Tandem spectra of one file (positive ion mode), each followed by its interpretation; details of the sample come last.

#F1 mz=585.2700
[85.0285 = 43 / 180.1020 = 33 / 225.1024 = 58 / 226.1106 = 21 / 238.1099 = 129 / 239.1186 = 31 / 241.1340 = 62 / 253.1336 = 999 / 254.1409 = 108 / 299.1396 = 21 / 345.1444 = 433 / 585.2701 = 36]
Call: Fragments: 345.1444 C18H21N2O5+, 253.1336 C16H17N2O+, 241.1340 C15H17N2O+, 225.1024 C14H13N2O+. Likely formula C33H36N4O6 ([M+H]+, ion C33H37N4O6+). Likely class: Tetrapyrroles and derivatives. Confidence 0.96. tR 283 s.
Candidates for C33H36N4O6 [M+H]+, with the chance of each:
- C=CC1=C(C)C(=Cc2[nH]c(Cc3[nH]c(C=C4NC(=O)C(C)=C4CCC(=O)O)c(CCC(=O)O)c3C)c(C)c2C=C)NC1=O: 7%
- C=CC1=C(C)C(=O)NC1=Cc1[nH]c(Cc2[nH]c(C=C3NC(=O)C(C)=C3CCC(=O)O)c(CCC(=O)O)c2C)c(C)c1C=C: 6%
- C=CC1=C(C)C(=O)NC1=Cc1[nH]c(Cc2[nH]c(C=C3NC(=O)C(C)=C3CCC(=O)O)c(CCC(=O)O)c2C)c(C=C)c1C: 5%
- not listed: 82%

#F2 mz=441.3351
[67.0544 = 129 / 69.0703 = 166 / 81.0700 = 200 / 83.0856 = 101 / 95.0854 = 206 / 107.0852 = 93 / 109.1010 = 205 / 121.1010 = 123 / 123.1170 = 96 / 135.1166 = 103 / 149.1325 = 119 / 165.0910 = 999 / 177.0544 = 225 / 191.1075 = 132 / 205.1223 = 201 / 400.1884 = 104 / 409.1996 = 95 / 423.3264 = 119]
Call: No annotation. tR 288 s.

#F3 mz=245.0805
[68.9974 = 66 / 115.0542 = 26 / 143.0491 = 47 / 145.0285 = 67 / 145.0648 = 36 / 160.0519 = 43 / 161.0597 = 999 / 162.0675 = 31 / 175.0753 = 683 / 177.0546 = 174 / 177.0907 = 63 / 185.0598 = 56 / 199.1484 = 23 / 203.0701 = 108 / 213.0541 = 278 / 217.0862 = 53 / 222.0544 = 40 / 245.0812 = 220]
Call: The ion is C14H13O4+. Confidence 1.00. tR 281 s.
Candidates, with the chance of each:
- COc1cc(C=CC2CC(O)=CC(=O)O2)ccc1O as [M+H-H2O]+: 9%
- COc1ccc(C=Cc2cc(=O)cc(O)o2)cc1 as [M+H]+ (in silico): 4%
- not listed: 87%

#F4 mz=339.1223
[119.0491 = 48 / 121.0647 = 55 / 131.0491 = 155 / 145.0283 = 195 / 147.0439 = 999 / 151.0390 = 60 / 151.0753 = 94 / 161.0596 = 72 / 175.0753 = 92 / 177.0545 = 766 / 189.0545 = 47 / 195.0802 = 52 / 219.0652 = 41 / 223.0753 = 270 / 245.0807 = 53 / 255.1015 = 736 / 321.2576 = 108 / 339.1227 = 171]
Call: Level 2: Demethoxycurcumin | C20H18O5 | [M+H]+ | COc1cc(C=CC(=O)CC(=O)C=Cc2ccc(O)cc2)ccc1O. Class: Diarylheptanoids. tR 274 s.

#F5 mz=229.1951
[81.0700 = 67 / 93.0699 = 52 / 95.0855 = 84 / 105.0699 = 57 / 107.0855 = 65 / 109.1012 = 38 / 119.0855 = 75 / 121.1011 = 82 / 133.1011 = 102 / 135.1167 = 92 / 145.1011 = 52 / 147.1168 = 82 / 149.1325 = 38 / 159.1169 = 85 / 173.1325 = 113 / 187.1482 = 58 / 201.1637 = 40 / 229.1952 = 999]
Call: The ion is C17H25+. Confidence 0.99. tR 293 s.

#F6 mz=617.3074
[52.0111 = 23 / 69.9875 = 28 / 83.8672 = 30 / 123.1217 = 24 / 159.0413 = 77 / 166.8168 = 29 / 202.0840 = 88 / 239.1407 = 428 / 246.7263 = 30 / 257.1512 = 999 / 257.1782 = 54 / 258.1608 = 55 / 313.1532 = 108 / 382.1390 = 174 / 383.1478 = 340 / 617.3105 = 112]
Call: No confident match or formula. tR 270 s.

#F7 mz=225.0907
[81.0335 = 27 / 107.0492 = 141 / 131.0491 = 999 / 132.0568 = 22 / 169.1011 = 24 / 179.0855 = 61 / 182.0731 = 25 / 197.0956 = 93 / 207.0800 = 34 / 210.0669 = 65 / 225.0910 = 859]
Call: Fragments: 197.0956 C14H13O+, 179.0855 C14H11+, 131.0491 C9H7O+, 107.0492 C7H7O+. The ion is C15H13O2+. Confidence 1.00. tR 272 s.

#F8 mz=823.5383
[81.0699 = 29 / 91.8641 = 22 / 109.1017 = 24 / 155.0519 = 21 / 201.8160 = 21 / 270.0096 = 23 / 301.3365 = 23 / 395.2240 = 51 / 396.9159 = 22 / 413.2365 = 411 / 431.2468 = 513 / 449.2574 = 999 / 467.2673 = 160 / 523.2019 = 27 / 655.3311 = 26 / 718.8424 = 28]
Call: No confident match or formula. tR 294 s.

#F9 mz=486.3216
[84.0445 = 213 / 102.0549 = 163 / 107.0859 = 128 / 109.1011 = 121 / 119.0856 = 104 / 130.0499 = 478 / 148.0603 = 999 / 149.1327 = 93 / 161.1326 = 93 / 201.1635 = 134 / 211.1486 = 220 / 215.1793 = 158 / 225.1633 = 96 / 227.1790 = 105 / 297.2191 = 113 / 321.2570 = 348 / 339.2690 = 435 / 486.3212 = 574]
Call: The ion is C29H44NO5+. Likely class: Steroids and steroid derivatives. Confidence 1.00. tR 257 s.

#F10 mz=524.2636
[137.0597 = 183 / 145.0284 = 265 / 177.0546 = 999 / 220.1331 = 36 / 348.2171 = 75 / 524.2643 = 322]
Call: Fragments: 348.2171 C20H30NO4+, 177.0546 C10H9O3+, 145.0284 C9H5O2+, 137.0597 C8H9O2+. Ion formula probably C30H38NO7+. Confidence 0.79. tR 273 s.

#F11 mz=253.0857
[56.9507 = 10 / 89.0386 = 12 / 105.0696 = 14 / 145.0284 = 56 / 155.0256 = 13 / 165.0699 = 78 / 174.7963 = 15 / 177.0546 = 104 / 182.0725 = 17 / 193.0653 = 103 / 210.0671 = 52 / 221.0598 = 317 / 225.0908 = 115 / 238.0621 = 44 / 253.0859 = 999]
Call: The ion is C16H13O3+. Confidence 1.00. tR 280 s.

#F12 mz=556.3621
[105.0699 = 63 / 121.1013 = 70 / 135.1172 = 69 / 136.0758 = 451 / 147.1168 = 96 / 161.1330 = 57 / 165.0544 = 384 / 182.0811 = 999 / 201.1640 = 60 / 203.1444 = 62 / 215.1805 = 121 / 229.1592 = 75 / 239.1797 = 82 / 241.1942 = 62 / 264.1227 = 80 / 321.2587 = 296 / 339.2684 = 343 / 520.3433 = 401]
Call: [M+H]+ of C33H49NO6: Tyr-DCA, CC(CCC(=O)NC(Cc1ccc(O)cc1)C(=O)O)C1CCC2C3CCC4CC(O)CCC4(C)C3CC(O)C12C, or an isomer much like it. Likely class: Steroids and steroid derivatives. Confidence 0.93. tR 276 s.
Candidates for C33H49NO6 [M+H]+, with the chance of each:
- Tyr-DCA, CC(CCC(=O)NC(Cc1ccc(O)cc1)C(=O)O)C1CCC2C3CCC4CC(O)CCC4(C)C3CC(O)C12C: 21%
- not listed: 79%

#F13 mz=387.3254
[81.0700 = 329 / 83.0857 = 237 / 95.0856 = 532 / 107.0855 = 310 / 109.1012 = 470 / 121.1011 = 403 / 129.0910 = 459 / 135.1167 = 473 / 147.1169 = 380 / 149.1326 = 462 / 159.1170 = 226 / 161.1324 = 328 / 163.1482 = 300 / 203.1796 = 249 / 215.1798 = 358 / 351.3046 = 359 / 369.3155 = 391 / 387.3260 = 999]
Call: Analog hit: 24(S)-hydroxycholesterol | CC(C)C(O)CCC(C)C1CCC2C3CC=C4CC(O)CCC4(C)C3CCC12C | [M+H-H2O]+ | delta +1.9793 | +O -CH2. That gives C26H43O2+. The scaffold is a hypothesis. tR 285 s.

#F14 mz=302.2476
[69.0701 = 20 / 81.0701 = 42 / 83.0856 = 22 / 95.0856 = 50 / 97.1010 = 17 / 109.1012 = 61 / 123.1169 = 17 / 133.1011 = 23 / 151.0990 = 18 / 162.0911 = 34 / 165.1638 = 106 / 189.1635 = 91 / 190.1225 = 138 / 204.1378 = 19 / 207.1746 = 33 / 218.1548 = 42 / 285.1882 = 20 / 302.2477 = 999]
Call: Peaks explained: 190.1225 C12H16NO+, 189.1635 C14H21+, 165.1638 C12H21+, 109.1012 C8H13+. Ion formula probably C20H32NO+. Confidence 0.88. tR 263 s.

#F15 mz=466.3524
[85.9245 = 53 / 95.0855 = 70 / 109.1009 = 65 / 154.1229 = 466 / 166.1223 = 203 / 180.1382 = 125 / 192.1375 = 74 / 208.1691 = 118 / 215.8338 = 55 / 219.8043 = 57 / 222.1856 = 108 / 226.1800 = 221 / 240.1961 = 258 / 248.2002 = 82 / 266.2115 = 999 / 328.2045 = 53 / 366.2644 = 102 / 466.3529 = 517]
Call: Assigned ions: 266.2115 C16H28NO2+, 154.1229 C9H16NO+. Ion formula probably C27H48NO5+. Confidence 0.83. tR 260 s.

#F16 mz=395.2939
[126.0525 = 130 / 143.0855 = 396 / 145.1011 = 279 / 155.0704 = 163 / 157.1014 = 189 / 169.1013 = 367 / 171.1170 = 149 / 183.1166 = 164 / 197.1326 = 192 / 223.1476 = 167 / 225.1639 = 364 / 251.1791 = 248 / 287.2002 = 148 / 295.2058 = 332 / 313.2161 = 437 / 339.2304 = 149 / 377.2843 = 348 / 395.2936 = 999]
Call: Fragments: 313.2161 C21H29O2+, 169.1013 C13H13+, 143.0855 C11H11+. The ion is C27H39O2+. Likely class: Steroids and steroid derivatives. Confidence 0.99. tR 282 s.

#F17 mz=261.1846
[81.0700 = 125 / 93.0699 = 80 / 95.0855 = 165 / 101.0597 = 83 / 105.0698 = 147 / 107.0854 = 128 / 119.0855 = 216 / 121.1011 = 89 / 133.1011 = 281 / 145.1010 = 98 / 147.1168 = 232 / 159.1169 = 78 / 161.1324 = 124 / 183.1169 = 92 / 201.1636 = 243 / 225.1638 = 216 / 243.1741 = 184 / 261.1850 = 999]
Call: Assigned ions: 201.1636 C15H21+, 147.1168 C11H15+, 133.1011 C10H13+, 119.0855 C9H11+. The ion is C17H25O2+. Confidence 1.00. tR 292 s.

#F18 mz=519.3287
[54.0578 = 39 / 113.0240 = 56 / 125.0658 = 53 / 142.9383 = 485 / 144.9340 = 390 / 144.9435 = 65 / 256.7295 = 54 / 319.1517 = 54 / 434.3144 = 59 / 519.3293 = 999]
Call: Not annotated. tR 273 s.

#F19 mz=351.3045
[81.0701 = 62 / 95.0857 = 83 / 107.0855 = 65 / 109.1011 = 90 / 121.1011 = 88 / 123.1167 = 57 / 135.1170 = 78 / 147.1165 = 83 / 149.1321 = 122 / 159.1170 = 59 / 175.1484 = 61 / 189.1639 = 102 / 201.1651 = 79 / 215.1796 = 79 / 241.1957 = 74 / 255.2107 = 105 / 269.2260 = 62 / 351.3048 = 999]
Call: The ion is C26H39+. This ion alone may not settle the call. Confidence 0.90. tR 286 s.

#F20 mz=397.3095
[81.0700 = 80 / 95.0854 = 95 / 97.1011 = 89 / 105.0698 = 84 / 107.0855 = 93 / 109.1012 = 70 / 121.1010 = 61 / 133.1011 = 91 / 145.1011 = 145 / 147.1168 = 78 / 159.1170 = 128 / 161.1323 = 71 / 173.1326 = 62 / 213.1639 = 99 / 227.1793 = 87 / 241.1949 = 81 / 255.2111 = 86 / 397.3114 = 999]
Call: The ion is C27H41O2+. Likely class: Steroids and steroid derivatives. Confidence 1.00. tR 298 s.

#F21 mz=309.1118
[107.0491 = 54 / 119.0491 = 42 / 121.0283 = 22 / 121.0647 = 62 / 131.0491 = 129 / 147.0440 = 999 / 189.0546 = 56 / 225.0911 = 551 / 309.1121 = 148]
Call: Peaks explained: 225.0911 C15H13O2+, 147.0440 C9H7O2+, 131.0491 C9H7O+. [M+H]+, C19H16O4, C(=CC(=O)CC(=O)C=Cc1ccc(O)cc1)c1ccc(O)cc1, Bisdemethoxycurcumin [level 2] The isomer 5-hydroxy-1,7-bis(4-hydroxyphenyl)hepta-1,4,6-trien-3-one (O=C(C=Cc1ccc(O)cc1)C=C(O)C=Cc1ccc(O)cc1) fits about as well. (Phenylpropanoids and polyketides / Diarylheptanoids). tR 271 s.

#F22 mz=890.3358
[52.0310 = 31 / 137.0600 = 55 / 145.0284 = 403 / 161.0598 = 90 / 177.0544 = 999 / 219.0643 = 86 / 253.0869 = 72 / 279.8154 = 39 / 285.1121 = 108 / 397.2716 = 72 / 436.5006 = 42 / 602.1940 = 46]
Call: Unknown. tR 292 s.

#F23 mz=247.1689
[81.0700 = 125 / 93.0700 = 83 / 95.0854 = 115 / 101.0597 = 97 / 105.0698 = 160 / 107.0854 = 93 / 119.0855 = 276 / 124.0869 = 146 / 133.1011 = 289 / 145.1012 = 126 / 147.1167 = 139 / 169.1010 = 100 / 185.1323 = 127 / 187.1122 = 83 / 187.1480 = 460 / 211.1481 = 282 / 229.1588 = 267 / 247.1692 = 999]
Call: Assigned ions: 187.1480 C14H19+, 133.1011 C10H13+. The ion is C16H23O2+. May be an in-source fragment. Confidence 1.00. tR 294 s.

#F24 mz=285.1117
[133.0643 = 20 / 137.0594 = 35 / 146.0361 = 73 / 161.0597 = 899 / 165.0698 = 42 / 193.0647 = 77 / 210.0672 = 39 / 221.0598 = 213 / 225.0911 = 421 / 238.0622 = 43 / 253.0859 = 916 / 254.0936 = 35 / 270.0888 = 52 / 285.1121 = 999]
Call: The ion is C17H17O4+. Confidence 1.00. tR 279 s.

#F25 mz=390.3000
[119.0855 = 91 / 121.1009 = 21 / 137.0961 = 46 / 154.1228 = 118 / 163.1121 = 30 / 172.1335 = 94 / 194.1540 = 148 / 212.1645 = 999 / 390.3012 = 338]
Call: Main product ions: 212.1645 C12H22NO2+, 194.1540 C12H20NO+, 154.1228 C9H16NO+. The ion is C24H40NO3+. Confidence 0.99. tR 262 s.

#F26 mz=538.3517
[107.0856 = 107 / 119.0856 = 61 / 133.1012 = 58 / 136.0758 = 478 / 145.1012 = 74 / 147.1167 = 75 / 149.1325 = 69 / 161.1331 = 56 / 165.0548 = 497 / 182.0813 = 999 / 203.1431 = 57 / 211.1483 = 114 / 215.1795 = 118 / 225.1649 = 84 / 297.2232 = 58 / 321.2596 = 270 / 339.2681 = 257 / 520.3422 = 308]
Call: The ion is C33H48NO5+. Likely class: Steroids and steroid derivatives. Confidence 1.00. tR 276 s.

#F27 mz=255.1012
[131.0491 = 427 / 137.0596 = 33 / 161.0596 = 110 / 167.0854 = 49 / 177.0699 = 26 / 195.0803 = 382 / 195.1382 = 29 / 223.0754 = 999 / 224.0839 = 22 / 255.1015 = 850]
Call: The ion is C16H15O3+. Confidence 1.00. tR 276 s.

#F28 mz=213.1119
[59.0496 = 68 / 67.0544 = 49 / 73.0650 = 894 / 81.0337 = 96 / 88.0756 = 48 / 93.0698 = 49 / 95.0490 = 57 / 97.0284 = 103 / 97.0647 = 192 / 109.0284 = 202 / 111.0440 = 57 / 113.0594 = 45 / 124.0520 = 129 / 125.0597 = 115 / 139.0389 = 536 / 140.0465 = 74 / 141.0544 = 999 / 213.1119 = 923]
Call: The ion is C11H17O4+. Confidence 0.99. tR 290 s.

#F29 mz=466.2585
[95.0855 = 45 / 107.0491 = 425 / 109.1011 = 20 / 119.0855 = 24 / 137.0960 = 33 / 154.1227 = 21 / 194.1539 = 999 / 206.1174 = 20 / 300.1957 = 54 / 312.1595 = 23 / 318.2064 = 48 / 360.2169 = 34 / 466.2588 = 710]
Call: Ion formula probably C28H36NO5+. Confidence 0.56. tR 265 s.

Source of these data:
Sample origin: Homo sapiens
Mass spectrometer: Q Exactive
Run details: material: feces; time: day 0 of diet; clinical group: rheumatoid arthritis; treatment: Rox diet
Study: Pilot Data - Human Rheumatoid arthritis
